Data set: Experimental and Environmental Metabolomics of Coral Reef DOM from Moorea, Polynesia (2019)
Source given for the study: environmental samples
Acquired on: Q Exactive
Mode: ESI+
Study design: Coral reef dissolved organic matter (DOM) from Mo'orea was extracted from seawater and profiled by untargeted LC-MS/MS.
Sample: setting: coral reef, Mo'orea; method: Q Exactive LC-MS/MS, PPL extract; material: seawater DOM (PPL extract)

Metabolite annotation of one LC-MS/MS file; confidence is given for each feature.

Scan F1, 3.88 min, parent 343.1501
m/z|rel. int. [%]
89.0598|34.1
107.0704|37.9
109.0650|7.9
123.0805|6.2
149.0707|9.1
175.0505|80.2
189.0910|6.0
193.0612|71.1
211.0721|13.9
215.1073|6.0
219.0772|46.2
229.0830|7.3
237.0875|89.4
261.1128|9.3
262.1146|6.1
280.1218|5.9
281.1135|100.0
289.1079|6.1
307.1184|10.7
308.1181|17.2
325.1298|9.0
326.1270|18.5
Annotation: Composition C15H23N2O7+; not identified further. Likely class: Benzene and substituted derivatives.
Annotated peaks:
281.1135: C13H17N2O5+ (loss of C2H6O2)
237.0875: C11H13N2O4+ (loss of C4H10O3)
229.0830: C9H13N2O5+ (loss of C6H10O2)
215.1073: C14H15O2+ (loss of CH8N2O5)
211.0721: C9H11N2O4+ (loss of C6H12O3)
193.0612: C9H9N2O3+ (loss of C6H14O4)
189.0910: C12H13O2+ (loss of C3H10N2O5)
175.0505: C9H7N2O2+ (loss of C6H16O5)
149.0707: C8H9N2O+ (loss of C7H14O6)
123.0805: C8H11O+
109.0650: C7H9O+
107.0704: C4H11O3+
89.0598: C4H9O2+

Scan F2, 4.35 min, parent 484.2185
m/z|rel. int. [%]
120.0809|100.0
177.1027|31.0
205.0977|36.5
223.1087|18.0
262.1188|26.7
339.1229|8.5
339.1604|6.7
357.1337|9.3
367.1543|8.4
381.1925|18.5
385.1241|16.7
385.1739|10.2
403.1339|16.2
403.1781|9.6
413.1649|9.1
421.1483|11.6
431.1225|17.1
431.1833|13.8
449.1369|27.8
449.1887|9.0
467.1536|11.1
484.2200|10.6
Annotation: Likely formula C24H29N5O6 ([M+H]+, ion C24H30N5O6+). Likely class: Polypeptides.
Annotated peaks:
484.2200: precursor
403.1781: C23H23N4O3+ (loss of CH7NO3)
385.1739: C19H23N5O4+•
381.1925: C21H25N4O3+ (loss of C3H5NO3)
339.1229: C20H19O5+ (loss of C4H11N5O)
262.1188: C13H16N3O3+
223.1087: C11H15N2O3+
205.0977: C11H13N2O2+
177.1027: C10H13N2O+
120.0809: C8H10N+

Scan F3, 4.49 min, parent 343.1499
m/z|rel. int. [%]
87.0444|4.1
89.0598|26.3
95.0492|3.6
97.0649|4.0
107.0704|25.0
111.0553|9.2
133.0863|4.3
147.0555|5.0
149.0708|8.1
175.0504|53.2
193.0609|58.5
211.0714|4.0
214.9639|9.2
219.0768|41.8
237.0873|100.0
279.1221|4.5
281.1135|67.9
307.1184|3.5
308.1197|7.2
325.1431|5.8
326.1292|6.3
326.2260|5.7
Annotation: Likely formula C15H22N2O7 ([M+H]+, ion C15H23N2O7+). Likely class: Benzene and substituted derivatives.
Annotated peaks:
281.1135: C13H17N2O5+ (loss of C2H6O2)
237.0873: C11H13N2O4+ (loss of C4H10O3)
211.0714: C9H11N2O4+ (loss of C6H12O3)
193.0609: C9H9N2O3+ (loss of C6H14O4)
175.0504: C9H7N2O2+ (loss of C6H16O5)
149.0708: C8H9N2O+ (loss of C7H14O6)
147.0555: C8H7N2O+ (loss of C7H16O6)
133.0863: C6H13O3+
111.0553: C5H7N2O+
107.0704: C4H11O3+
89.0598: C4H9O2+
87.0444: C4H7O2+

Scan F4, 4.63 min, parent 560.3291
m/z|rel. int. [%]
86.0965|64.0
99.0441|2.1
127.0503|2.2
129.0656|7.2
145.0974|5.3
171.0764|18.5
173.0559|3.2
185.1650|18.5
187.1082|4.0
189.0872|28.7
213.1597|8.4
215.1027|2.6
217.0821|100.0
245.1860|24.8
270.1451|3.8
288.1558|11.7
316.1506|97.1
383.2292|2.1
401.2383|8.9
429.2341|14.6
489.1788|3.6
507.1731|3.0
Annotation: Likely formula C25H45N5O9 ([M+H]+, ion C25H46N5O9+). Likely class: Carboxylic acids and derivatives.
Annotated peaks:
429.2341: C19H33N4O7+ (loss of C6H13NO2)
316.1506: C13H22N3O6+
288.1558: C12H22N3O5+
245.1860: C12H25N2O3+
217.0821: C8H13N2O5+
213.1597: C11H21N2O2+
189.0872: C7H13N2O4+
185.1650: C10H21N2O+
171.0764: C7H11N2O3+
145.0974: C6H13N2O2+
129.0656: C5H9N2O2+
86.0965: C5H12N+

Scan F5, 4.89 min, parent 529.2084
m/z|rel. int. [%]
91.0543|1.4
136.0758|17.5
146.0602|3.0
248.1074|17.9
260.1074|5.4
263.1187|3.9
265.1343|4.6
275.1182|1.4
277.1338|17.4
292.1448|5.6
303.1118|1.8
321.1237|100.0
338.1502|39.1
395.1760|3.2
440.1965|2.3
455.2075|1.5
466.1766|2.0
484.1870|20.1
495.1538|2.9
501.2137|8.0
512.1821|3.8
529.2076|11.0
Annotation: Likely formula C29H28N4O6 ([M+H]+, ion C29H29N4O6+). Likely class: Carboxylic acids and derivatives.
Annotated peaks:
529.2076: precursor
501.2137: C28H29N4O5+ (loss of CO)
484.1870: C28H26N3O5+ (loss of CH3NO)
338.1502: C19H20N3O3+ (loss of C10H9NO3)
321.1237: C19H17N2O3+
292.1448: C18H18N3O+
277.1338: C18H17N2O+
265.1343: C17H17N2O+
260.1074: C18H14NO+
248.1074: C17H14NO+
136.0758: C8H10NO+
Chance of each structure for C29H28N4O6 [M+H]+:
NC1Cc2ccc(O)c(c2)-c2ccc3[nH]cc(c3c2)CC(C(=O)O)NC(=O)C(Cc2ccc(O)cc2)NC1=O (in silico), p=0.07
NC1Cc2ccc(O)c(c2)-n2cc(c3ccccc32)CC(C(=O)O)NC(=O)C(Cc2ccc(O)cc2)NC1=O, p=0.05
none of these, p=0.88

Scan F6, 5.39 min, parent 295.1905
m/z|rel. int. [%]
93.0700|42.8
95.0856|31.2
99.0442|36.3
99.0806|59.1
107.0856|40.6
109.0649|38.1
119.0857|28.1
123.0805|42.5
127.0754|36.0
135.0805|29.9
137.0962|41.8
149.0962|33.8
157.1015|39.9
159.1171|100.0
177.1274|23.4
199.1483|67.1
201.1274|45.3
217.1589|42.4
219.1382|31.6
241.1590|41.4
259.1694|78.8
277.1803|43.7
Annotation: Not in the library, but it fragments like Verrucarol (CC1=CC2OC3CC(O)C(C)(C2(CO)CC1)C31CO1) offset by +28.0313 = +C2H4. That gives C17H26O4 ([M+H]+). The link is tentative.
Annotated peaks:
277.1803: C17H25O3+ (loss of H2O)
259.1694: C17H23O2+ (loss of 2 H2O)
241.1590: C17H21O+ (loss of 3 H2O)
219.1382: C14H19O2+ (loss of C3H8O2)
217.1589: C15H21O+ (loss of C2H6O3)
201.1274: C14H17O+ (loss of C3H10O3)
199.1483: C15H19+ (loss of C2H8O4)
177.1274: C12H17O+ (loss of C5H10O3)
159.1171: C12H15+ (loss of C5H12O4)
157.1015: C12H13+ (loss of C5H14O4)
149.0962: C10H13O+ (loss of C7H14O3)
137.0962: C9H13O+ (loss of C8H14O3)
135.0805: C9H11O+ (loss of C8H16O3)
127.0754: C7H11O2+ (loss of C10H16O2)
123.0805: C8H11O+ (loss of C9H16O3)
119.0857: C9H11+ (loss of C8H16O4)
109.0649: C7H9O+ (loss of C10H18O3)
107.0856: C8H11+ (loss of C9H16O4)
95.0856: C7H11+
93.0700: C7H9+

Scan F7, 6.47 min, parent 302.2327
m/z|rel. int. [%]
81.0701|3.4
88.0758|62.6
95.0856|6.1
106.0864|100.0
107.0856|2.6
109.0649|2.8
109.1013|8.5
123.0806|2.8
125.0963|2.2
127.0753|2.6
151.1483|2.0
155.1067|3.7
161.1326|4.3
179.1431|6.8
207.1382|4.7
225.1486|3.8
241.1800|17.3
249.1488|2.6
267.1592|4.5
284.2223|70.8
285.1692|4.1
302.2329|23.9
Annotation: Level 3: related to the [M+H]+ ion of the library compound, O=C(CCCCCCCCCO)N(CCO)CCO, with +C2H2 (+26.0157 Da). Ion C16H32NO4+, neutral C16H31NO4. The scaffold is a hypothesis.
Annotated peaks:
302.2329: precursor
284.2223: C16H30NO3+ (loss of H2O)
241.1800: C14H25O3+ (loss of C2H7NO)
161.1326: C12H17+ (loss of C4H15NO4)
127.0753: C7H11O2+ (loss of C9H21NO2)
123.0806: C8H11O+ (loss of C8H21NO3)
109.1013: C8H13+ (loss of C8H19NO4)
107.0856: C8H11+ (loss of C8H21NO4)
106.0864: C4H12NO2+ (loss of C12H20O2)
95.0856: C7H11+
88.0758: C4H10NO+
81.0701: C6H9+

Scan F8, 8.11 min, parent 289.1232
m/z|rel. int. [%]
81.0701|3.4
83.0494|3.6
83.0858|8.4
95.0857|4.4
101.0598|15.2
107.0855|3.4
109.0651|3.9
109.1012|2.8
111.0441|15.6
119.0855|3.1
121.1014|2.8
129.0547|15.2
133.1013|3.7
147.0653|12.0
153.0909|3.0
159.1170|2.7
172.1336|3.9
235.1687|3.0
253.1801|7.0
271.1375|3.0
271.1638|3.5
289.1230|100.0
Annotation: Composition C15H22NaO2S+; not identified further. Another ion of the same compound would help confirm this.
Annotated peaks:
289.1230: precursor
159.1170: C12H15+ (loss of C3H7NaO2S)
153.0909: C9H13O2+ (loss of C6H9NaS)
133.1013: C10H13+ (loss of C5H9NaO2S)
121.1014: C9H13+ (loss of C6H9NaO2S)
119.0855: C9H11+ (loss of C6H11NaO2S)
111.0441: C6H7O2+ (loss of C9H15NaS)
109.1012: C8H13+ (loss of C7H9NaO2S)
109.0651: C7H9O+ (loss of C8H13NaOS)
107.0855: C8H11+ (loss of C7H11NaO2S)
101.0598: C5H9O2+ (loss of C10H13NaS)
95.0857: C7H11+ (loss of C8H11NaO2S)
83.0858: C6H11+
83.0494: C5H7O+
81.0701: C6H9+

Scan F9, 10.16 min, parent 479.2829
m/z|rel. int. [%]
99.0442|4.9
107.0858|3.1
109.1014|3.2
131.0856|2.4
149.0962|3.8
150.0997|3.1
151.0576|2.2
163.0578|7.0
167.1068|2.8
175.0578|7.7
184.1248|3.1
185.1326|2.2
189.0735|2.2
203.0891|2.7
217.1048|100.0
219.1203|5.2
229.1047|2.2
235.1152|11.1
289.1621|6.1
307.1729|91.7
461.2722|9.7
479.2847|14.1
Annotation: Ion formula probably C27H43O5S+.
Annotated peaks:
479.2847: precursor
461.2722: C27H41O4S+ (loss of H2O)
307.1729: C18H27O2S+ (loss of C9H16O3)
289.1621: C18H25OS+ (loss of C9H18O4)
235.1152: C14H19OS+
219.1203: C14H19S+
217.1048: C14H17S+
175.0578: C11H11S+
163.0578: C10H11S+
99.0442: C5H7O2+

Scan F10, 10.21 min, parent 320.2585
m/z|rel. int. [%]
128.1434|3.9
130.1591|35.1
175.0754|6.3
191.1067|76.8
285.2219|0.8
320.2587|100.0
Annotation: Level 4: C20H33NO2 | [M+H]+.
Annotated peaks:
320.2587: precursor
191.1067: C12H15O2+ (loss of C8H19N)
175.0754: C11H11O2+ (loss of C9H23N)
130.1591: C8H20N+ (loss of C12H14O2)
128.1434: C8H18N+ (loss of C12H16O2)

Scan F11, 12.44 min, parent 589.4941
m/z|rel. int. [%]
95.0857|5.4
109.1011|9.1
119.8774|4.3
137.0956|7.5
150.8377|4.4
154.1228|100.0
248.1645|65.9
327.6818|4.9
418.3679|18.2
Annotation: Ion formula probably C36H65N2O4+. Another ion of the same compound would help confirm this.
Annotated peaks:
418.3679: C27H48NO2+ (loss of C9H17NO2)
248.1645: C15H22NO2+
154.1228: C9H16NO+
137.0956: C9H13O+
109.1011: C8H13+
95.0857: C7H11+
